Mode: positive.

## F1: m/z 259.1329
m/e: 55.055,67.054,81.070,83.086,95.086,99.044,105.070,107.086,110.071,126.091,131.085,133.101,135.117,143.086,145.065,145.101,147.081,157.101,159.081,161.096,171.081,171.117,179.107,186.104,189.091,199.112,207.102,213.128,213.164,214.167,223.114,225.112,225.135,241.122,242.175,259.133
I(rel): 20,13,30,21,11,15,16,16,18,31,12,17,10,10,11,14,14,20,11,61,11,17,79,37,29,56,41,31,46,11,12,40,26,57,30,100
Ion formula C16H19O3+; adduct and structure open. (p = 0.99). Elutes at 2.8 min.
Assigned peaks: m/z 55.055 C4H7+ | m/z 67.054 C5H7+ | m/z 81.070 C6H9+ | m/z 83.086 C6H11+ | m/z 95.086 C7H11+ | m/z 99.044 C5H7O2+ | m/z 105.070 C8H9+ | m/z 107.086 C8H11+ | m/z 131.085 C10H11+ | m/z 133.101 C10H13+ | m/z 135.117 C10H15+ | m/z 143.086 C11H11+ | m/z 145.065 C10H9O+ | m/z 145.101 C11H13+ | m/z 147.081 C10H11O+ | m/z 157.101 C12H13+ | m/z 159.081 C11H11O+ | m/z 161.096 C11H13O+ (C5H6O2 lost) | m/z 171.081 C12H11O+ (C4H8O2 lost) | m/z 171.117 C13H15+ (C3H4O3 lost) | m/z 179.107 C11H15O2+ (C5H4O lost) | m/z 186.104 C13H14O+• | m/z 189.091 C12H13O2+ (C4H6O lost) | m/z 199.112 C14H15O+ (C2H4O2 lost) | m/z 207.102 C12H15O3+ (C4H4 lost) | m/z 213.128 C15H17O+ (CH2O2 lost) | m/z 241.122 C16H17O2+ (H2O lost) | m/z 259.133 C16H19O3+ precursor

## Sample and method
Source: Rattus norvegicus
Mass spectrometer: Q Exactive
Preparation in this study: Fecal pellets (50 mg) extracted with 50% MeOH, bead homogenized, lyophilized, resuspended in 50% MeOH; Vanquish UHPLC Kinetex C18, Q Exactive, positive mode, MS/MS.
Sample: material: feces
Title: ONR RatStudy
